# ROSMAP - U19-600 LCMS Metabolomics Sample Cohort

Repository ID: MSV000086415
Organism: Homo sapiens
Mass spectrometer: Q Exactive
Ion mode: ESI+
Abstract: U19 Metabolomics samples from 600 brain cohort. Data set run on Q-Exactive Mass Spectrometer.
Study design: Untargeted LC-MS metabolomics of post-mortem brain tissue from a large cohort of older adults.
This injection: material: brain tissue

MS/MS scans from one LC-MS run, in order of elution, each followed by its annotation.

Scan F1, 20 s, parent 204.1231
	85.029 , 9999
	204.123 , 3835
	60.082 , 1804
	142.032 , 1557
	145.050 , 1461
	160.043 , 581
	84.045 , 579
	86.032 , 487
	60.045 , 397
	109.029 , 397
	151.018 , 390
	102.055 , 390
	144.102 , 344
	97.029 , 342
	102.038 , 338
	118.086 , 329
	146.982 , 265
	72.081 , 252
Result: Composition C9H18NO4+; not identified further. Likely class: Carboxylic acids and derivatives. Confidence 1.00.
Assigned peaks: 204.123: precursor; 145.050: C6H9O4+ (loss of C3H9N); 85.029: C4H5O2+ (loss of C5H13NO2); 84.045: C4H6NO+ (loss of C5H12O3); 60.082: C3H10N+ (loss of C6H8O4)

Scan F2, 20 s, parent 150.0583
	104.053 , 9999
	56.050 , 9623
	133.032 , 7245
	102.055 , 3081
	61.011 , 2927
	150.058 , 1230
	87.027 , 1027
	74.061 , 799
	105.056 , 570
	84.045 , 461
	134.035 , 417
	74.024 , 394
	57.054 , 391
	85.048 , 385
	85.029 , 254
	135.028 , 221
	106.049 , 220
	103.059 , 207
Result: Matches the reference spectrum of Methionine. Formula C5H11NO2S, ion [M+H]+, structure CSCCC(N)C(=O)O. Class: Organic acids and derivatives > Carboxylic acids and derivatives.
Assigned peaks: 150.058: precursor; 133.032: C5H9O2S+ (loss of NH3); 104.053: C4H10NS+ (loss of CH2O2); 102.055: C4H8NO2+ (loss of CH4S); 87.027: C4H7S+ (loss of CH5NO2); 85.029: C4H5O2+ (loss of CH7NS); 84.045: C4H6NO+ (loss of CH6OS); 74.061: C3H8NO+ (loss of C2H4OS); 74.024: C2H4NO2+ (loss of C3H8S); 61.011: C2H5S+ (loss of C3H7NO2); 56.050: C3H6N+ (loss of C2H6O2S)

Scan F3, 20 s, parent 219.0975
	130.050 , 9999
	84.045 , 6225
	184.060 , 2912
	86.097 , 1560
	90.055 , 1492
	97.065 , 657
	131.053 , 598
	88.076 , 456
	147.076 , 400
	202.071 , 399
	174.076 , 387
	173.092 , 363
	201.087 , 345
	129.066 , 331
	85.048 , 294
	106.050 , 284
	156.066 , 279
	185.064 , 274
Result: Ion C8H15N2O5+, likely [M+H]+ of C8H14N2O5; structure open. Likely class: Carboxylic acids and derivatives. Confidence 0.97.
Candidates for C8H14N2O5 [M+H]+, with the chance of each: N-lactoylglutamine, CC(O)C(=O)NC(CCC(N)=O)C(=O)O, p=0.17; CC(NC(=O)CCC(N)C(=O)O)C(=O)O, p=0.07; Alanine glutamate, CC(N)C(=O)NC(CCC(=O)O)C(=O)O, p=0.04; none of these, p=0.72
Assigned peaks: 184.060: C8H10NO4+ (loss of H2O + NH3); 147.076: C5H11N2O3+ (loss of C3H4O2); 130.050: C5H8NO3+ (loss of C3H7NO2); 97.065: C6H9O+ (loss of C2H6N2O4); 90.055: C3H8NO2+ (loss of C5H7NO3); 88.076: C4H10NO+ (loss of C4H5NO4); 86.097: C5H12N+ (loss of C3H3NO5); 84.045: C4H6NO+ (loss of C4H9NO4)

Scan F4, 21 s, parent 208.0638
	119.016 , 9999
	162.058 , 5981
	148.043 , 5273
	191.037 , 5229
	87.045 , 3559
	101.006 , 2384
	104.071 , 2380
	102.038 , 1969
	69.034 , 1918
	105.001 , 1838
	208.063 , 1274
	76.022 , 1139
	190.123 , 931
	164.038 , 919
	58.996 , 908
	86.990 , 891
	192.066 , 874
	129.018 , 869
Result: Composition C7H14NO4S+; not identified further. Likely class: Carboxylic acids and derivatives. Confidence 1.00.
Assigned peaks: 208.063: precursor; 191.037: C7H11O4S+ (loss of NH3); 164.038: C5H10NO3S+ (loss of C2H4O); 162.058: C6H12NO2S+ (loss of CH2O2); 148.043: C5H10NO2S+ (loss of C2H4O2); 129.018: C5H5O4+ (loss of C2H9NS); 119.016: C4H7O2S+ (loss of C3H7NO2); 105.001: C3H5O2S+ (loss of C4H9NO2); 104.071: C4H10NO2+ (loss of C3H4O2S); 102.038: C4H8NS+ (loss of C3H6O4); 101.006: C4H5OS+ (loss of C3H9NO3); 87.045: C4H7O2+ (loss of C3H7NO2S); 86.990: C3H3OS+ (loss of C4H11NO3); 76.022: C2H6NS+ (loss of C5H8O4); 69.034: C4H5O+ (loss of C3H9NO3S); 58.996: C2H3S+ (loss of C5H11NO4)

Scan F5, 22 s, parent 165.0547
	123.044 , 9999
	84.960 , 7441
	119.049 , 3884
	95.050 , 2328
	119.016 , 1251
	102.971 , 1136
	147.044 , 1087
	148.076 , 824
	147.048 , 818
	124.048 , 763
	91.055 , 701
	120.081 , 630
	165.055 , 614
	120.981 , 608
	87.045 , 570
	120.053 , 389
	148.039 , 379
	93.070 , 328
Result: Composition C9H9O3+; not identified further. Confidence 1.00.
Assigned peaks: 165.055: precursor; 147.044: C9H7O2+ (loss of H2O); 123.044: C7H7O2+ (loss of C2H2O); 119.049: C8H7O+ (loss of CH2O2); 95.050: C6H7O+ (loss of C3H2O2); 91.055: C7H7+ (loss of C2H2O3)

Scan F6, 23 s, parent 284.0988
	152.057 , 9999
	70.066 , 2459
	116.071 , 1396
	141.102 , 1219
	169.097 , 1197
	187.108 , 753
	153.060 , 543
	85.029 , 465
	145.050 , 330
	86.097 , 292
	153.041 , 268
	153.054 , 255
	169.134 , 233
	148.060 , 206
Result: Ion C10H14N5O5+, likely [M+H]+ of C10H13N5O5; structure open. Likely class: Purine nucleosides. Confidence 0.95.
Candidates for C10H13N5O5 [M+H]+, with the chance of each: Guanosine, Nc1nc2c(ncn2C2OC(CO)C(O)C2O)c(=O)[nH]1, p=0.18; Crotonoside, Nc1nc(O)nc2c1ncn2C1OC(CO)C(O)C1O, p=0.04; none of these, p=0.78
Assigned peaks: 169.097: C8H13N2O2+ (loss of C2HN3O3); 152.057: C5H6N5O+ (loss of C5H8O4); 141.102: C7H13N2O+ (loss of C3HN3O4); 116.071: C5H10NO2+ (loss of C5H4N4O3); 85.029: C4H5O2+ (loss of C6H9N5O3); 70.066: C4H8N+

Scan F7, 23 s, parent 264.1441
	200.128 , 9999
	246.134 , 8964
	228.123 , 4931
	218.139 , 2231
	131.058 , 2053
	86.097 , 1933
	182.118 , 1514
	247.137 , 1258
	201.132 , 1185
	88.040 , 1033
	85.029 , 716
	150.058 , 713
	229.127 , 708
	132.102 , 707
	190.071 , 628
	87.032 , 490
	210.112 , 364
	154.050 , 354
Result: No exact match. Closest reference: a known compound, CC(C)CC(NC(C=O)C(O)C(O)C(O)CO)C(=O)O ([M+H]+ 294.1547), shifted by -30.0106 (-CH2O). Ion C11H22NO6+, neutral C11H21NO6. The formula is firmer than the structure.
Assigned peaks: 246.134: C11H20NO5+ (loss of H2O); 228.123: C11H18NO4+ (loss of 2 H2O); 218.139: C10H20NO4+ (loss of CH2O2); 210.112: C11H16NO3+ (loss of 3 H2O); 200.128: C10H18NO3+ (loss of CH2O2 + H2O); 190.071: C7H12NO5+ (loss of C4H10O); 182.118: C10H16NO2+ (loss of CH6O4); 132.102: C6H14NO2+ (loss of C5H8O4); 88.040: C3H6NO2+ (loss of C8H16O4); 86.097: C5H12N+ (loss of C6H10O6); 85.029: C4H5O2+ (loss of C7H17NO4)

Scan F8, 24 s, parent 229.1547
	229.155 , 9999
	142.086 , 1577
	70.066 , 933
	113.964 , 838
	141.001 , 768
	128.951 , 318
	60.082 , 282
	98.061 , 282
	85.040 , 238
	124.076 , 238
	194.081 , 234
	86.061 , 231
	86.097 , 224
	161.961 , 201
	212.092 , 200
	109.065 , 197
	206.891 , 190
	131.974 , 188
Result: Composition C11H21N2O3+; not identified further. Confidence 0.92.
Assigned peaks: 229.155: precursor; 142.086: C7H12NO2+ (loss of C4H9NO); 124.076: C7H10NO+ (loss of C4H11NO2); 109.065: C7H9O+ (loss of C4H12N2O2); 98.061: C5H8NO+ (loss of C6H13NO2); 86.097: C5H12N+ (loss of C6H9NO3); 86.061: C4H8NO+ (loss of C7H13NO2); 85.040: C3H5N2O+ (loss of C8H16O2); 70.066: C4H8N+ (loss of C7H13NO3); 60.082: C3H10N+ (loss of C8H11NO3)

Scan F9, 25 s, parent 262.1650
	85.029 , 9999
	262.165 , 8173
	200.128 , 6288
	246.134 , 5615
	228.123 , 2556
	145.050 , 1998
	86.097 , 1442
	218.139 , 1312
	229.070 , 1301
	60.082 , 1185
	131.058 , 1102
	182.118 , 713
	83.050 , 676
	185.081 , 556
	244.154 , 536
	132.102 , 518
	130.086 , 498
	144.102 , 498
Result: Level 3: CAR 5:0;O | C12H23NO5 | [M+H]+.
Assigned peaks: 262.165: precursor; 246.134: C11H20NO5+ (loss of CH4); 228.123: C11H18NO4+ (loss of CH6O); 218.139: C10H20NO4+ (loss of C2H4O); 200.128: C10H18NO3+ (loss of C2H6O2); 185.081: C9H13O4+ (loss of C3H11NO); 182.118: C10H16NO2+ (loss of C2H8O3); 145.050: C6H9O4+ (loss of C6H15NO); 144.102: C7H14NO2+ (loss of C5H10O3); 132.102: C6H14NO2+ (loss of C6H10O3); 130.086: C6H12NO2+ (loss of C6H12O3); 86.097: C5H12N+ (loss of C7H12O5); 85.029: C4H5O2+ (loss of C8H19NO3); 83.050: C5H7O+ (loss of C7H17NO4); 60.082: C3H10N+

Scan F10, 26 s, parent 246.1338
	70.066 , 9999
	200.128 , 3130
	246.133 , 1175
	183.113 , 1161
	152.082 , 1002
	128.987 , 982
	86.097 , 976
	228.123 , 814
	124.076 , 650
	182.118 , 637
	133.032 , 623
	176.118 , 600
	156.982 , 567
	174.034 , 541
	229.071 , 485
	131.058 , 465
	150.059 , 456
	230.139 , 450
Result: Composition C11H20NO5+; not identified further. Likely class: Carboxylic acids and derivatives. Confidence 0.99.
Assigned peaks: 246.133: precursor; 228.123: C11H18NO4+ (loss of H2O); 200.128: C10H18NO3+ (loss of CH2O2); 182.118: C10H16NO2+ (loss of CH2O2 + H2O); 124.076: C7H10NO+ (loss of C4H10O4); 86.097: C5H12N+ (loss of C6H8O5); 70.066: C4H8N+ (loss of C7H12O5)

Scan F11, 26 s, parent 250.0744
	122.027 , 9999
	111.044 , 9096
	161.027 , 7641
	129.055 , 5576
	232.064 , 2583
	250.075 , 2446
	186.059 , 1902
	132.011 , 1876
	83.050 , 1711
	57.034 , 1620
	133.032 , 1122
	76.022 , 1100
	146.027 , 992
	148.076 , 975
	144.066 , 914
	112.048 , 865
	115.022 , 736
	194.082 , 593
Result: Ion C9H16NO5S+, likely [M+H]+ of C9H15NO5S; structure open. Likely class: Carboxylic acids and derivatives. Confidence 0.96.
Candidates for C9H15NO5S [M+H]+, with the chance of each: CCC(=O)CC(SCC(N)C(=O)O)C(=O)O (in silico), p=0.12; none of these, p=0.88
Assigned peaks: 250.075: precursor; 232.064: C9H14NO4S+ (loss of H2O); 186.059: C8H12NO2S+ (loss of CH2O2 + H2O); 161.027: C6H9O3S+ (loss of C3H7NO2); 148.076: C9H10NO+ (loss of H6O4S); 146.027: C5H8NO2S+ (loss of C4H8O3); 144.066: C6H10NO3+ (loss of C3H6O2S); 133.032: C5H9O2S+ (loss of C4H7NO3); 132.011: C4H6NO2S+ (loss of C5H10O3); 129.055: C6H9O3+ (loss of C3H7NO2S); 122.027: C3H8NO2S+ (loss of C6H8O3); 115.022: C5H7OS+ (loss of C4H9NO4); 111.044: C6H7O2+ (loss of C3H9NO3S); 83.050: C5H7O+ (loss of C4H9NO4S); 76.022: C2H6NS+ (loss of C7H10O5); 57.034: C3H5O+ (loss of C6H11NO4S)

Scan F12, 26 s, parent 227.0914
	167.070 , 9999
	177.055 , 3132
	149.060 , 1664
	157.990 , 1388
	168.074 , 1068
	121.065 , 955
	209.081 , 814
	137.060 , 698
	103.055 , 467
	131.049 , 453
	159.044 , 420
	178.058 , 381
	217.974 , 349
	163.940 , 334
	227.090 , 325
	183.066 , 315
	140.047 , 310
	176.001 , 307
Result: Ion C11H15O5+, likely [M+H]+ of C11H14O5; structure open. Confidence 0.96.
Assigned peaks: 227.090: precursor; 209.081: C11H13O4+ (loss of H2O); 177.055: C10H9O3+ (loss of CH6O2); 167.070: C9H11O3+ (loss of C2H4O2); 159.044: C10H7O2+ (loss of CH8O3); 149.060: C9H9O2+ (loss of C2H6O3); 137.060: C8H9O2+ (loss of C3H6O3); 131.049: C9H7O+ (loss of C2H8O4); 121.065: C8H9O+ (loss of C3H6O4); 103.055: C8H7+ (loss of C3H8O5)

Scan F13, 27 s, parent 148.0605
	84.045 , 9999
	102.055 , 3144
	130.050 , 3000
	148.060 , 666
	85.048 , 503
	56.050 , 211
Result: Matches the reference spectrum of glutamic acid. Formula C5H9NO4, ion [M+H]+, structure NC(CCC(=O)O)C(=O)O. Compound class: Organic acids and derivatives / Carboxylic acids and derivatives.
Assigned peaks: 148.060: precursor; 130.050: C5H8NO3+ (loss of H2O); 102.055: C4H8NO2+ (loss of CH2O2); 84.045: C4H6NO+ (loss of CH2O2 + H2O); 56.050: C3H6N+ (loss of C2H4O4)

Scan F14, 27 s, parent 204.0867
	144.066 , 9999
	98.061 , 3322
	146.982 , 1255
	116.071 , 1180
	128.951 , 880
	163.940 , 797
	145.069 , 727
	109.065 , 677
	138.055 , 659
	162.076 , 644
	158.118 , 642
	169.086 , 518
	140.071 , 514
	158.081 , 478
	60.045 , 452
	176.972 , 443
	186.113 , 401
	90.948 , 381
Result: Ion C8H14NO5+, likely [M+H]+ of C8H13NO5; structure open. Likely class: Carboxylic acids and derivatives. Confidence 0.95.
Assigned peaks: 162.076: C6H12NO4+ (loss of C2H2O); 158.081: C7H12NO3+ (loss of CH2O2); 144.066: C6H10NO3+ (loss of C2H4O2); 140.071: C7H10NO2+ (loss of CH2O2 + H2O); 138.055: C7H8NO2+ (loss of CH6O3); 116.071: C5H10NO2+ (loss of C3H4O3); 109.065: C7H9O+ (loss of CH5NO4); 98.061: C5H8NO+ (loss of C3H6O4); 60.045: C2H6NO+ (loss of C6H8O4)

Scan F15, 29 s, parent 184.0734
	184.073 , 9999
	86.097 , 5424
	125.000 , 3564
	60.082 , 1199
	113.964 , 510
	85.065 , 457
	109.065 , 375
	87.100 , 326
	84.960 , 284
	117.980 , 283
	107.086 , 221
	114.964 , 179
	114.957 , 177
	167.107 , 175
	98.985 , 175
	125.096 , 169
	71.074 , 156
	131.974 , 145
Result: Composition C5H15NO4P+; not identified further. Likely class: Organonitrogen compounds. Confidence 1.00.
Assigned peaks: 184.073: precursor; 125.000: C2H6O4P+ (loss of C3H9N); 86.097: C5H12N+ (loss of H3PO4); 85.065: C5H9O+ (loss of H6NO3P); 60.082: C3H10N+ (loss of C2H5O4P)

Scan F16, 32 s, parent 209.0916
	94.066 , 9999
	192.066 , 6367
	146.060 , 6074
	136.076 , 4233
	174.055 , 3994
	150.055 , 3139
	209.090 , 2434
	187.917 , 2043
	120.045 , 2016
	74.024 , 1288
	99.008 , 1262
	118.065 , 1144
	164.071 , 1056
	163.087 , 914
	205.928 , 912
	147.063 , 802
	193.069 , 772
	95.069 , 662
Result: Putatively Kynurenine (C10H12N2O3, [M+H]+): Nc1ccccc1C(=O)CC(N)C(=O)O. Belongs to Organooxygen compounds.
Assigned peaks: 192.066: C10H10NO3+ (loss of NH3); 174.055: C10H8NO2+ (loss of H2O + NH3); 164.071: C9H10NO2+ (loss of CH3NO); 163.087: C9H11N2O+ (loss of CH2O2); 150.055: C8H8NO2+ (loss of C2H5NO); 146.060: C9H8NO+ (loss of CH5NO2); 136.076: C8H10NO+ (loss of C2H3NO2); 120.045: C7H6NO+ (loss of C3H7NO2); 118.065: C8H8N+ (loss of C2H5NO3); 99.008: C4H3O3+ (loss of C6H10N2); 94.066: C6H8N+ (loss of C4H5NO3); 74.024: C2H4NO2+ (loss of C8H9NO)

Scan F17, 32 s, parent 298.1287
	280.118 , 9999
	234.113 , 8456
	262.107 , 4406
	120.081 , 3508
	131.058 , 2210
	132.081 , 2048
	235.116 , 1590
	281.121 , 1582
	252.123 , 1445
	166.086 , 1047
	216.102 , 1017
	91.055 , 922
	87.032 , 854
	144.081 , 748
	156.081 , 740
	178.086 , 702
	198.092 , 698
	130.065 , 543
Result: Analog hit: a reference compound | O=CC(NC(Cc1ccccc1)C(=O)O)C(O)C(O)C(O)CO | [M+H]+ | delta -30.0106 | -CH2O. Formula C14H19NO6, [M+H]+. Treat the relationship as a lead only.
Assigned peaks: 280.118: C14H18NO5+ (loss of H2O); 262.107: C14H16NO4+ (loss of 2 H2O); 252.123: C13H18NO4+ (loss of CH2O2); 234.113: C13H16NO3+ (loss of CH2O2 + H2O); 216.102: C13H14NO2+ (loss of CH6O4); 198.092: C13H12NO+ (loss of CH8O5); 178.086: C10H12NO2+ (loss of C4H8O4); 166.086: C9H12NO2+ (loss of C5H8O4); 156.081: C11H10N+ (loss of C3H10O6); 144.081: C10H10N+ (loss of C4H10O6); 132.081: C9H10N+ (loss of C5H10O6); 130.065: C9H8N+ (loss of C5H12O6); 120.081: C8H10N+ (loss of C6H10O6); 91.055: C7H7+

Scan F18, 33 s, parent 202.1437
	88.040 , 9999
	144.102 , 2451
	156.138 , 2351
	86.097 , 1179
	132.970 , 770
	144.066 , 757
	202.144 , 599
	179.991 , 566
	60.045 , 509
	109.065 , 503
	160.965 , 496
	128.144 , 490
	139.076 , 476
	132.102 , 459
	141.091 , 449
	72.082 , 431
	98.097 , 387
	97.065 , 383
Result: Ion C10H20NO3+, likely [M+H]+ of C10H19NO3; structure open. Likely class: Carboxylic acids and derivatives. Confidence 0.97.
Candidates for C10H19NO3 [M+H]+, with the chance of each: CC(=O)CCNC(CC(C)C)C(=O)O (in silico), p=0.17; none of these, p=0.83
Assigned peaks: 202.144: precursor; 156.138: C9H18NO+ (loss of CH2O2); 144.102: C7H14NO2+ (loss of C3H6O); 144.066: C6H10NO3+ (loss of C4H10); 141.091: C8H13O2+ (loss of C2H7NO); 139.076: C8H11O2+ (loss of C2H9NO); 132.102: C6H14NO2+ (loss of C4H6O); 128.144: C8H18N+ (loss of C2H2O3); 109.065: C7H9O+ (loss of C3H11NO2); 88.040: C3H6NO2+ (loss of C7H14O); 86.097: C5H12N+ (loss of C5H8O3); 72.082: C4H10N+ (loss of C6H10O3); 60.045: C2H6NO+ (loss of C8H14O2)

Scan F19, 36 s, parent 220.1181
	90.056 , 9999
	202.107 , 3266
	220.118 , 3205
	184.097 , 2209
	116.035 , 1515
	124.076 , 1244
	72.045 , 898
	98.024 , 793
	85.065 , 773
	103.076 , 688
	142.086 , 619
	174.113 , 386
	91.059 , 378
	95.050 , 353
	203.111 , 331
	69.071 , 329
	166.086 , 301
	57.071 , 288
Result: Neutral formula C9H17NO5 ([M+H]+); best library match pantothenic acid, SMILES CC(C)(CO)C(O)C(=O)NCCC(=O)O. (Organic oxygen compounds > Organooxygen compounds).
Assigned peaks: 220.118: precursor; 202.107: C9H16NO4+ (loss of H2O); 184.097: C9H14NO3+ (loss of 2 H2O); 174.113: C8H16NO3+ (loss of CH2O2); 166.086: C9H12NO2+ (loss of 3 H2O); 142.086: C7H12NO2+ (loss of C2H6O3); 124.076: C7H10NO+ (loss of C2H8O4); 116.035: C4H6NO3+ (loss of C5H12O2); 103.076: C5H11O2+ (loss of C4H7NO3); 98.024: C4H4NO2+ (loss of C5H14O3); 95.050: C6H7O+ (loss of C3H11NO4); 90.056: C3H8NO2+ (loss of C6H10O3); 85.065: C5H9O+ (loss of C4H9NO4); 72.045: C3H6NO+ (loss of C6H12O4); 69.071: C5H9+ (loss of C4H9NO5); 57.071: C4H9+ (loss of C5H9NO5)

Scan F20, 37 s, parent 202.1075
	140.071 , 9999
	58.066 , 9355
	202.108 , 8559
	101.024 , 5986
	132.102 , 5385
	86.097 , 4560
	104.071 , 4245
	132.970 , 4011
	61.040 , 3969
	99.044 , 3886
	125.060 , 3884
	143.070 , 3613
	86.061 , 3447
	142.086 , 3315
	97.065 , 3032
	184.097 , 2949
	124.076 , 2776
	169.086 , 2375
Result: Composition C9H16NO4+; not identified further. Confidence 0.99.
Assigned peaks: 202.108: precursor; 184.097: C9H14NO3+ (loss of H2O); 143.070: C7H11O3+ (loss of C2H5NO); 142.086: C7H12NO2+ (loss of C2H4O2); 140.071: C7H10NO2+ (loss of C2H6O2); 132.102: C6H14NO2+ (loss of C3H2O2); 125.060: C7H9O2+ (loss of C2H7NO2); 124.076: C7H10NO+ (loss of C2H6O3); 104.071: C4H10NO2+ (loss of C5H6O2); 101.024: C4H5O3+ (loss of C5H11NO); 99.044: C5H7O2+ (loss of C4H9NO2); 97.065: C6H9O+ (loss of C3H7NO3); 86.097: C5H12N+ (loss of C4H4O4); 86.061: C4H8NO+ (loss of C5H8O3); 58.066: C3H8N+ (loss of C6H8O4)
